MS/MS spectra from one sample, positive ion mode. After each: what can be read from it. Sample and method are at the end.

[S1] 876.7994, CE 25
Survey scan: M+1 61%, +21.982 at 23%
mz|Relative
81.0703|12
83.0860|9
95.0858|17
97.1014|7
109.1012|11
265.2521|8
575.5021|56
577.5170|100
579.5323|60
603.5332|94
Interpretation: triacylglycerol; TG 52:2; C55H102O6; [M+NH4]+. tR 17.4 min.
Peak formulas, by exact mass: m/z 603.5332 C39H71O4+ | m/z 575.5021 C37H67O4+ | m/z 265.2521 C18H33O+ | m/z 109.1012 C8H13+ | m/z 97.1014 C7H13+ | m/z 95.0858 C7H11+ | m/z 83.0860 C6H11+ | m/z 81.0703 C6H9+

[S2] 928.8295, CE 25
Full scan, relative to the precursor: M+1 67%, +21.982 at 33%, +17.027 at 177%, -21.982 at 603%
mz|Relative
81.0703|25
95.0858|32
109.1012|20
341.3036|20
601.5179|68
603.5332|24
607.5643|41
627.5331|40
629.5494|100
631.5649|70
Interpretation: [M+NH4]+ of TG 56:4, C59H106O6 (rule-based lipid annotation). tR 17.3 min.
Peak formulas, by exact mass: m/z 631.5649 C41H75O4+ | m/z 629.5494 C41H73O4+ | m/z 627.5331 C41H71O4+ | m/z 603.5332 C39H71O4+ | m/z 601.5179 C39H69O4+ | m/z 109.1012 C8H13+ | m/z 95.0858 C7H11+ | m/z 81.0703 C6H9+

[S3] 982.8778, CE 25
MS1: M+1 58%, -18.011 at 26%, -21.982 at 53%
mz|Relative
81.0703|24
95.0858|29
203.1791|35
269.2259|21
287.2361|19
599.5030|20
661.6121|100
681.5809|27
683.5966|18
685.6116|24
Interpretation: Ion formula C63H116NO6+; adduct and structure open. Class: Glycerolipids. Confidence 0.99. tR 17.3 min.
Peak formulas, by exact mass: m/z 685.6116 C45H81O4+ | m/z 683.5966 C45H79O4+ | m/z 681.5809 C45H77O4+ | m/z 661.6121 C43H81O4+ | m/z 599.5030 C39H67O4+ | m/z 269.2259 C20H29+ | m/z 203.1791 C15H23+ | m/z 95.0858 C7H11+ | m/z 81.0703 C6H9+

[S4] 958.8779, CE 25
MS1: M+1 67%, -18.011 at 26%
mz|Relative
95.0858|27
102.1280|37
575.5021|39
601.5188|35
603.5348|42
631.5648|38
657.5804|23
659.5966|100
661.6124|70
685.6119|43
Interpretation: Ion formula C61H116NO6+; adduct and structure open. Class: Glycerolipids. Confidence 0.99. tR 17.5 min.
Peak formulas, by exact mass: m/z 685.6119 C45H81O4+ | m/z 661.6124 C43H81O4+ | m/z 659.5966 C43H79O4+ | m/z 657.5804 C43H77O4+ | m/z 631.5648 C41H75O4+ | m/z 603.5348 C39H71O4+ | m/z 601.5188 C39H69O4+ | m/z 575.5021 C37H67O4+ | m/z 95.0858 C7H11+

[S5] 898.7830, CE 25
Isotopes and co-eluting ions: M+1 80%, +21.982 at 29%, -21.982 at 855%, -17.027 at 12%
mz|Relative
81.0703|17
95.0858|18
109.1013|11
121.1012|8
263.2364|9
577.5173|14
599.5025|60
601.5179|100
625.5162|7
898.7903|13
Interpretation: triacylglycerol; TG 54:5; C57H100O6; [M+NH4]+. tR 17.2 min.
Peak formulas, by exact mass: m/z 898.7903 C57H104NO6+ precursor | m/z 601.5179 C39H69O4+ | m/z 599.5025 C39H67O4+ | m/z 263.2364 C18H31O+ | m/z 121.1012 C9H13+ | m/z 109.1013 C8H13+ | m/z 95.0858 C7H11+ | m/z 81.0703 C6H9+

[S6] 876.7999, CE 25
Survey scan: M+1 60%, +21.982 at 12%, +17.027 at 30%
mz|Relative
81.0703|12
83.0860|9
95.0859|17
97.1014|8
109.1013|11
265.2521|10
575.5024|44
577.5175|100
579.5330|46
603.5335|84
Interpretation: Lipid: TG 52:2 (C55H102O6, [M+NH4]+). tR 17.2 min.
Peak formulas, by exact mass: m/z 603.5335 C39H71O4+ | m/z 577.5175 C37H69O4+ | m/z 575.5024 C37H67O4+ | m/z 265.2521 C18H33O+ | m/z 109.1013 C8H13+ | m/z 97.1014 C7H13+ | m/z 95.0859 C7H11+ | m/z 83.0860 C6H11+ | m/z 81.0703 C6H9+

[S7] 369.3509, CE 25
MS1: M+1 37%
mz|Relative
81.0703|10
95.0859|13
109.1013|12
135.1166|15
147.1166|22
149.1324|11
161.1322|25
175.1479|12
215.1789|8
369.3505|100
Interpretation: Ion formula C27H45+; adduct and structure open. Class: Steroids and steroid derivatives. Confidence 1.00. tR 17.3 min.
Peak formulas, by exact mass: m/z 369.3505 C27H45+ precursor | m/z 215.1789 C16H23+ | m/z 175.1479 C13H19+ | m/z 161.1322 C12H17+ | m/z 149.1324 C11H17+ | m/z 147.1166 C11H15+ | m/z 135.1166 C10H15+ | m/z 109.1013 C8H13+ | m/z 95.0859 C7H11+ | m/z 81.0703 C6H9+

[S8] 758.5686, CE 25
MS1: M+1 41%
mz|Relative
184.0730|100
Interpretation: [M+H]+ of PC 34:2, C42H80NO8P. Confidence 0.99. tR 17.4 min.
Peak formulas, by exact mass: m/z 184.0730 C5H15NO4P+

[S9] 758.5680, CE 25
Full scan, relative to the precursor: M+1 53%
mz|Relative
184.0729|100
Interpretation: [M+H]+ of PC 34:2, C42H80NO8P. Confidence 0.99. tR 17.2 min.
Peak formulas, by exact mass: m/z 184.0729 C5H15NO4P+

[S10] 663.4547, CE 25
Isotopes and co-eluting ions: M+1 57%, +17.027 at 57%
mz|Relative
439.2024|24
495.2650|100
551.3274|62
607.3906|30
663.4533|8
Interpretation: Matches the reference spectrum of Tris(2,4-di-tert-butylphenyl)phosphate. Formula C42H63O4P, ion [M+H]+, structure CC(C)(C)c1ccc(OP(=O)(Oc2ccc(C(C)(C)C)cc2C(C)(C)C)Oc2ccc(C(C)(C)C)cc2C(C)(C)C)c(C(C)(C)C)c1. Class: Organic phosphoric acids and derivatives. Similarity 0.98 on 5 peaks. tR 17.5 min.
Peak formulas, by exact mass: m/z 663.4533 C42H64O4P+ precursor | m/z 607.3906 C38H56O4P+ loss of C4H8 | m/z 551.3274 C34H48O4P+ | m/z 495.2650 C30H40O4P+ | m/z 439.2024 C26H32O4P+

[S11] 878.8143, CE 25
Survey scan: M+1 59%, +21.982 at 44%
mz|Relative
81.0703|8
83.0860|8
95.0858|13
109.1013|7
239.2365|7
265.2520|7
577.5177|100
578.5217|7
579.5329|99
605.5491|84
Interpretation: triacylglycerol; TG 52:1; C55H104O6; [M+NH4]+. Sum composition; the individual chains are not resolved. tR 17.4 min.
Peak formulas, by exact mass: m/z 605.5491 C39H73O4+ | m/z 577.5177 C37H69O4+ | m/z 265.2520 C18H33O+ | m/z 239.2365 C16H31O+ | m/z 109.1013 C8H13+ | m/z 95.0858 C7H11+ | m/z 83.0860 C6H11+ | m/z 81.0703 C6H9+

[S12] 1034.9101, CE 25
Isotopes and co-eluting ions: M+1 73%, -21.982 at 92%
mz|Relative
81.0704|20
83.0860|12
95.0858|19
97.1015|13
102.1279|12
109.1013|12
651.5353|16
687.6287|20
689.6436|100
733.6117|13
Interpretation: Ion formula C67H120NO6+; adduct and structure open. Class: Glycerolipids. Confidence 0.99. tR 17.4 min.
Peak formulas, by exact mass: m/z 733.6117 C49H81O4+ | m/z 689.6436 C45H85O4+ | m/z 687.6287 C45H83O4+ | m/z 651.5353 C43H71O4+ | m/z 109.1013 C8H13+ | m/z 97.1015 C7H13+ | m/z 95.0858 C7H11+ | m/z 83.0860 C6H11+ | m/z 81.0704 C6H9+

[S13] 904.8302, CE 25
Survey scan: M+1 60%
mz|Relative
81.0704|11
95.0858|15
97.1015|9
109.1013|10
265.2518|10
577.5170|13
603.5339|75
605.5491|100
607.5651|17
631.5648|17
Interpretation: Lipid: TG 54:2 (C57H106O6, [M+NH4]+). tR 17.4 min.
Peak formulas, by exact mass: m/z 631.5648 C41H75O4+ | m/z 607.5651 C39H75O4+ | m/z 605.5491 C39H73O4+ | m/z 603.5339 C39H71O4+ | m/z 109.1013 C8H13+ | m/z 97.1015 C7H13+ | m/z 95.0858 C7H11+ | m/z 81.0704 C6H9+

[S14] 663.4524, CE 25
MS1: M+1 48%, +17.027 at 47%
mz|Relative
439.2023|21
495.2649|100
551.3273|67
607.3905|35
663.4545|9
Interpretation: Level 2: Tris(2,4-di-tert-butylphenyl)phosphate | C42H63O4P | [M+H]+ | CC(C)(C)c1ccc(OP(=O)(Oc2ccc(C(C)(C)C)cc2C(C)(C)C)Oc2ccc(C(C)(C)C)cc2C(C)(C)C)c(C(C)(C)C)c1. (Organic acids and derivatives / Organic phosphoric acids and derivatives). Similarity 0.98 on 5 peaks. tR 17.4 min.
Peak formulas, by exact mass: m/z 663.4545 C42H64O4P+ precursor | m/z 607.3905 C38H56O4P+ loss of C4H8 | m/z 551.3273 C34H48O4P+ | m/z 495.2649 C30H40O4P+ | m/z 439.2023 C26H32O4P+

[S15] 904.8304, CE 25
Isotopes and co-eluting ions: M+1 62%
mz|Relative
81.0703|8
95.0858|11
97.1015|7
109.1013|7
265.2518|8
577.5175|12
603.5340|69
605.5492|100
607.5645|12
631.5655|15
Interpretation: Level 3: TG 54:2 | C57H106O6 | [M+NH4]+. tR 17.2 min.
Peak formulas, by exact mass: m/z 631.5655 C41H75O4+ | m/z 607.5645 C39H75O4+ | m/z 605.5492 C39H73O4+ | m/z 603.5340 C39H71O4+ | m/z 577.5175 C37H69O4+ | m/z 109.1013 C8H13+ | m/z 97.1015 C7H13+ | m/z 95.0858 C7H11+ | m/z 81.0703 C6H9+

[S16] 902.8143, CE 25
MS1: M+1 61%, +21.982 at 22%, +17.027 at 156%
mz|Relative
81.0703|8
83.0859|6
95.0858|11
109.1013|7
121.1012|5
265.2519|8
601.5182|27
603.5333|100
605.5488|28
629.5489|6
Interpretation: Level 3: TG 54:3 | C57H104O6 | [M+NH4]+. Only the total of carbons and double bonds is known. tR 17.3 min.
Peak formulas, by exact mass: m/z 629.5489 C41H73O4+ | m/z 605.5488 C39H73O4+ | m/z 603.5333 C39H71O4+ | m/z 601.5182 C39H69O4+ | m/z 265.2519 C18H33O+ | m/z 121.1012 C9H13+ | m/z 109.1013 C8H13+ | m/z 95.0858 C7H11+ | m/z 83.0859 C6H11+ | m/z 81.0703 C6H9+

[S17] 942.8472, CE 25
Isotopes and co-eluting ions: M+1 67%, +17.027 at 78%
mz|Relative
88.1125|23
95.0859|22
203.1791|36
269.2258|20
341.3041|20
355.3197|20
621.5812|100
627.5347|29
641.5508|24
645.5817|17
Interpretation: Ion formula C60H112NO6+; adduct and structure open. Class: Glycerolipids. Confidence 0.97. tR 17.2 min.
Peak formulas, by exact mass: m/z 645.5817 C42H77O4+ | m/z 641.5508 C42H73O4+ | m/z 627.5347 C41H71O4+ | m/z 621.5812 C40H77O4+ | m/z 355.3197 C22H43O3+ | m/z 341.3041 C21H41O3+ | m/z 269.2258 C20H29+ | m/z 203.1791 C15H23+ | m/z 95.0859 C7H11+

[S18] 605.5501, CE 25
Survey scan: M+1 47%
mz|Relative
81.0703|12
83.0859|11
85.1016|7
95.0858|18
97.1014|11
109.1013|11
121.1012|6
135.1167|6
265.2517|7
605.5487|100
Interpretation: Ion formula C39H73O4+; adduct and structure open. Class: Glycerolipids. Confidence 1.00. tR 17.3 min.
Peak formulas, by exact mass: m/z 605.5487 C39H73O4+ precursor | m/z 135.1167 C10H15+ | m/z 121.1012 C9H13+ | m/z 109.1013 C8H13+ | m/z 97.1014 C7H13+ | m/z 95.0858 C7H11+ | m/z 85.1016 C6H13+ | m/z 83.0859 C6H11+ | m/z 81.0703 C6H9+

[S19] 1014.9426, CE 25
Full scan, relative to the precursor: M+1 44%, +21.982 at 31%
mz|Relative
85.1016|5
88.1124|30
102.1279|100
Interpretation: Ion formula C65H124NO6+; adduct and structure open. Class: Glycerolipids. Confidence 0.91. tR 17.3 min.
Peak formulas, by exact mass: m/z 85.1016 C6H13+

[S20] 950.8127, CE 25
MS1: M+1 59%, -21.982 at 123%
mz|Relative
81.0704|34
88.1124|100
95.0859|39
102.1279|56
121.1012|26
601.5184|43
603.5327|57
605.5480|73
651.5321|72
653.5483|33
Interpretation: Ion formula C61H108NO6+; adduct and structure open. Class: Glycerolipids. Confidence 0.98. tR 17.5 min.
Peak formulas, by exact mass: m/z 601.5184 C39H69O4+ | m/z 121.1012 C9H13+ | m/z 95.0859 C7H11+ | m/z 81.0704 C6H9+

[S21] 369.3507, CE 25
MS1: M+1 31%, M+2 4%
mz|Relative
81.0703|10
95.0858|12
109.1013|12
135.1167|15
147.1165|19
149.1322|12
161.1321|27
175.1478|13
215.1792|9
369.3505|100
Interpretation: Ion formula C27H45+; adduct and structure open. Class: Steroids and steroid derivatives. Confidence 1.00. tR 17.4 min.
Peak formulas, by exact mass: m/z 369.3505 C27H45+ precursor | m/z 215.1792 C16H23+ | m/z 175.1478 C13H19+ | m/z 161.1321 C12H17+ | m/z 149.1322 C11H17+ | m/z 147.1165 C11H15+ | m/z 135.1167 C10H15+ | m/z 109.1013 C8H13+ | m/z 95.0858 C7H11+ | m/z 81.0703 C6H9+

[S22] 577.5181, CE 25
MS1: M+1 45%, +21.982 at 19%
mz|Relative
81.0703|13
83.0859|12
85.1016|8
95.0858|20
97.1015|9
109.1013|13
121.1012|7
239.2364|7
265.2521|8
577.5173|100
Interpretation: Ion formula C37H69O4+; adduct and structure open. Class: Glycerolipids. Confidence 1.00. tR 17.3 min.
Peak formulas, by exact mass: m/z 577.5173 C37H69O4+ precursor | m/z 265.2521 C18H33O+ | m/z 239.2364 C16H31O+ | m/z 121.1012 C9H13+ | m/z 109.1013 C8H13+ | m/z 97.1015 C7H13+ | m/z 95.0858 C7H11+ | m/z 85.1016 C6H13+ | m/z 83.0859 C6H11+ | m/z 81.0703 C6H9+

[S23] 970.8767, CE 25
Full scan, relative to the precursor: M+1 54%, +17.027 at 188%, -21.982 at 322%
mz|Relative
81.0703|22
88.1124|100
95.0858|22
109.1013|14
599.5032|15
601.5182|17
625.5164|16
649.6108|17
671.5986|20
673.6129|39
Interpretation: Ion formula C62H116NO6+; adduct and structure open. Class: Glycerolipids. Confidence 1.00. tR 17.4 min.
Peak formulas, by exact mass: m/z 673.6129 C44H81O4+ | m/z 671.5986 C44H79O4+ | m/z 601.5182 C39H69O4+ | m/z 599.5032 C39H67O4+ | m/z 109.1013 C8H13+ | m/z 95.0858 C7H11+ | m/z 81.0703 C6H9+

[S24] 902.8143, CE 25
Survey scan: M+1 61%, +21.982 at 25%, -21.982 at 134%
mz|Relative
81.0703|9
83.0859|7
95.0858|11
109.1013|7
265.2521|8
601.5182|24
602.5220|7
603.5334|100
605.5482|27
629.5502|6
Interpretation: Lipid: TG 54:3 (C57H104O6, [M+NH4]+). tR 17.5 min.
Peak formulas, by exact mass: m/z 629.5502 C41H73O4+ | m/z 603.5334 C39H71O4+ | m/z 601.5182 C39H69O4+ | m/z 265.2521 C18H33O+ | m/z 109.1013 C8H13+ | m/z 95.0858 C7H11+ | m/z 83.0859 C6H11+ | m/z 81.0703 C6H9+

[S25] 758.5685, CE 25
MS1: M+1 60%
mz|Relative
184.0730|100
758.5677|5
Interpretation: [M+H]+ of PC 34:2, C42H80NO8P. Confidence 0.99. tR 17.5 min.
Peak formulas, by exact mass: m/z 758.5677 C42H81NO8P+ precursor | m/z 184.0730 C5H15NO4P+

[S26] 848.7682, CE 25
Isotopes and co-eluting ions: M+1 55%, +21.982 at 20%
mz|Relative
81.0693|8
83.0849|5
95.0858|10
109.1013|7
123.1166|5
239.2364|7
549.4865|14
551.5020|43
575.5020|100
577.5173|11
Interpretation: Level 3: TG 50:2 | C53H98O6 | [M+NH4]+. Sum composition; the individual chains are not resolved. tR 17.3 min.
Peak formulas, by exact mass: m/z 575.5020 C37H67O4+ | m/z 551.5020 C35H67O4+ | m/z 549.4865 C35H65O4+ | m/z 239.2364 C16H31O+ | m/z 123.1166 C9H15+ | m/z 109.1013 C8H13+ | m/z 95.0858 C7H11+ | m/z 83.0849 C6H11+ | m/z 81.0693 C6H9+

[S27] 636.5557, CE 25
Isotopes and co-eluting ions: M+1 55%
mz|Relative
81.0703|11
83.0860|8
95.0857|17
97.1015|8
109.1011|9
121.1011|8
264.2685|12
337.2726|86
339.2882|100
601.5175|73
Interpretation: [M+NH4]+ of DG 18:1_18:2, C39H70O5 (rule-based lipid annotation). tR 17.3 min.
Peak formulas, by exact mass: m/z 601.5175 C39H69O4+ loss of H2O + NH3 | m/z 264.2685 C18H34N+ | m/z 121.1011 C9H13+ | m/z 109.1011 C8H13+ | m/z 97.1015 C7H13+ | m/z 95.0857 C7H11+ | m/z 83.0860 C6H11+ | m/z 81.0703 C6H9+

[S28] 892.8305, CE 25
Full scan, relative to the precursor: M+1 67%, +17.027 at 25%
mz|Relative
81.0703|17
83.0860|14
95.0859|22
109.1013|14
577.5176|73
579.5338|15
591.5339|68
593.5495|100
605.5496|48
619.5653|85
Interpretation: Level 3: TG 53:1 | C56H106O6 | [M+NH4]+. tR 17.4 min.
Peak formulas, by exact mass: m/z 619.5653 C40H75O4+ | m/z 605.5496 C39H73O4+ | m/z 593.5495 C38H73O4+ | m/z 591.5339 C38H71O4+ | m/z 579.5338 C37H71O4+ | m/z 577.5176 C37H69O4+ | m/z 109.1013 C8H13+ | m/z 95.0859 C7H11+ | m/z 83.0860 C6H11+ | m/z 81.0703 C6H9+

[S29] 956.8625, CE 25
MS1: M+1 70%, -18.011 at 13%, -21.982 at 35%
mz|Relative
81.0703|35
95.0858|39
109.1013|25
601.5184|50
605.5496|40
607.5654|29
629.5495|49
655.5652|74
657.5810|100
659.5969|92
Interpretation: Lipid: TG 58:4 (C61H110O6, [M+NH4]+). tR 17.3 min.
Peak formulas, by exact mass: m/z 659.5969 C43H79O4+ | m/z 657.5810 C43H77O4+ | m/z 655.5652 C43H75O4+ | m/z 629.5495 C41H73O4+ | m/z 607.5654 C39H75O4+ | m/z 605.5496 C39H73O4+ | m/z 601.5184 C39H69O4+ | m/z 109.1013 C8H13+ | m/z 95.0858 C7H11+ | m/z 81.0703 C6H9+

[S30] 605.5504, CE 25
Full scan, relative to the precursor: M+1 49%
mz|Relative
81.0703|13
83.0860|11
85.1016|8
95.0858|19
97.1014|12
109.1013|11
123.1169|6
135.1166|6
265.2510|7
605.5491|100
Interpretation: Ion formula C39H73O4+; adduct and structure open. Class: Glycerolipids. Confidence 1.00. tR 17.4 min.
Peak formulas, by exact mass: m/z 605.5491 C39H73O4+ precursor | m/z 135.1166 C10H15+ | m/z 123.1169 C9H15+ | m/z 109.1013 C8H13+ | m/z 97.1014 C7H13+ | m/z 95.0858 C7H11+ | m/z 85.1016 C6H13+ | m/z 83.0860 C6H11+ | m/z 81.0703 C6H9+

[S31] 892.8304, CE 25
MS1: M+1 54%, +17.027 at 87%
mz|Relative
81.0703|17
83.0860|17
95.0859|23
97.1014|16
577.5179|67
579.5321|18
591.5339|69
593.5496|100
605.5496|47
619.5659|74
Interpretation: Ion formula C56H110NO6+; adduct and structure open. Class: Glycerolipids. Confidence 1.00. tR 17.5 min.
Peak formulas, by exact mass: m/z 619.5659 C40H75O4+ | m/z 605.5496 C39H73O4+ | m/z 593.5496 C38H73O4+ | m/z 591.5339 C38H71O4+ | m/z 577.5179 C37H69O4+ | m/z 97.1014 C7H13+ | m/z 95.0859 C7H11+ | m/z 83.0860 C6H11+ | m/z 81.0703 C6H9+

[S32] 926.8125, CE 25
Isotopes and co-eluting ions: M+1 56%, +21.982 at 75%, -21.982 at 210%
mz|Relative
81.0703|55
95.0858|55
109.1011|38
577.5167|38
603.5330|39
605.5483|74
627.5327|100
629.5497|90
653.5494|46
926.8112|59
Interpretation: Level 3: TG 56:5 | C59H104O6 | [M+NH4]+. tR 17.5 min.
Peak formulas, by exact mass: m/z 926.8112 C59H108NO6+ precursor | m/z 653.5494 C43H73O4+ | m/z 629.5497 C41H73O4+ | m/z 109.1011 C8H13+ | m/z 95.0858 C7H11+ | m/z 81.0703 C6H9+

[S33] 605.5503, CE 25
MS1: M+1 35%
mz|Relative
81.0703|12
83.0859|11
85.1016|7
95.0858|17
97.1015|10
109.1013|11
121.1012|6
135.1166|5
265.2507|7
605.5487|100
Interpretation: Ion formula C39H73O4+; adduct and structure open. Class: Glycerolipids. Confidence 1.00. tR 17.5 min.
Peak formulas, by exact mass: m/z 605.5487 C39H73O4+ precursor | m/z 135.1166 C10H15+ | m/z 121.1012 C9H13+ | m/z 109.1013 C8H13+ | m/z 97.1015 C7H13+ | m/z 95.0858 C7H11+ | m/z 85.1016 C6H13+ | m/z 83.0859 C6H11+ | m/z 81.0703 C6H9+

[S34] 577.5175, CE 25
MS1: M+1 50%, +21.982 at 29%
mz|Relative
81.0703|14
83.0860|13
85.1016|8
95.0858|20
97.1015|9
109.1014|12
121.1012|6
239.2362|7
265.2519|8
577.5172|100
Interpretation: Ion formula C37H69O4+; adduct and structure open. Class: Glycerolipids. Confidence 1.00. tR 17.5 min.
Peak formulas, by exact mass: m/z 577.5172 C37H69O4+ precursor | m/z 265.2519 C18H33O+ | m/z 121.1012 C9H13+ | m/z 109.1014 C8H13+ | m/z 97.1015 C7H13+ | m/z 95.0858 C7H11+ | m/z 85.1016 C6H13+ | m/z 83.0860 C6H11+ | m/z 81.0703 C6H9+

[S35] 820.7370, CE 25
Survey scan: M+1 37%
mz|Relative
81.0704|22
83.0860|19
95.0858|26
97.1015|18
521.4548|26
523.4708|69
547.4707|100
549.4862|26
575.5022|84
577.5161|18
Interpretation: Level 3: TG 48:2 | C51H94O6 | [M+NH4]+. tR 17.3 min.
Peak formulas, by exact mass: m/z 575.5022 C37H67O4+ | m/z 547.4707 C35H63O4+ | m/z 523.4708 C33H63O4+ | m/z 97.1015 C7H13+ | m/z 95.0858 C7H11+ | m/z 83.0860 C6H11+ | m/z 81.0704 C6H9+

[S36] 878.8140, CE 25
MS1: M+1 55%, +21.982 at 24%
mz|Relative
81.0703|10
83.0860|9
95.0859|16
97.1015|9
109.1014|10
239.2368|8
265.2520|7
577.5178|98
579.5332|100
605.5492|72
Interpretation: Lipid: TG 52:1 (C55H104O6, [M+NH4]+). Sum composition; the individual chains are not resolved. tR 17.5 min.
Peak formulas, by exact mass: m/z 605.5492 C39H73O4+ | m/z 579.5332 C37H71O4+ | m/z 577.5178 C37H69O4+ | m/z 265.2520 C18H33O+ | m/z 239.2368 C16H31O+ | m/z 109.1014 C8H13+ | m/z 97.1015 C7H13+ | m/z 95.0859 C7H11+ | m/z 83.0860 C6H11+ | m/z 81.0703 C6H9+

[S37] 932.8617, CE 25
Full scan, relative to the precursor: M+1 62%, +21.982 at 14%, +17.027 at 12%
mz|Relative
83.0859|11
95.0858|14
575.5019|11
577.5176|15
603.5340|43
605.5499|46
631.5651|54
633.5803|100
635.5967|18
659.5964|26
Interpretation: triacylglycerol; TG 56:2; C59H110O6; [M+NH4]+. tR 17.5 min.
Peak formulas, by exact mass: m/z 659.5964 C43H79O4+ | m/z 635.5967 C41H79O4+ | m/z 633.5803 C41H77O4+ | m/z 631.5651 C41H75O4+ | m/z 605.5499 C39H73O4+ | m/z 603.5340 C39H71O4+ | m/z 577.5176 C37H69O4+ | m/z 575.5019 C37H67O4+ | m/z 95.0858 C7H11+ | m/z 83.0859 C6H11+

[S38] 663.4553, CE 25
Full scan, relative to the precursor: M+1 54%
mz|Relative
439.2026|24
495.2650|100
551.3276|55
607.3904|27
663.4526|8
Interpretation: C42H63O4P, seen as [M+H]+. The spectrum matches Tris(2,4-di-tert-butylphenyl)phosphate, CC(C)(C)c1ccc(OP(=O)(Oc2ccc(C(C)(C)C)cc2C(C)(C)C)Oc2ccc(C(C)(C)C)cc2C(C)(C)C)c(C(C)(C)C)c1 (MSI level 2). (Organic acids and derivatives > Organic phosphoric acids and derivatives). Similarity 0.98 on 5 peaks. tR 17.2 min.
Peak formulas, by exact mass: m/z 663.4526 C42H64O4P+ precursor | m/z 607.3904 C38H56O4P+ loss of C4H8 | m/z 551.3276 C34H48O4P+ | m/z 495.2650 C30H40O4P+ | m/z 439.2026 C26H32O4P+

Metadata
Instrument: Thermo Q Exactive Plus Orbitrap
Sample: method: positive mode, reversed phase C18; run type: pooled QC; material: Liver; chromatography: Reversed phase; ACQUITY UPLC CSH C18 (100 x 2.1mm,1.7um)
Dataset: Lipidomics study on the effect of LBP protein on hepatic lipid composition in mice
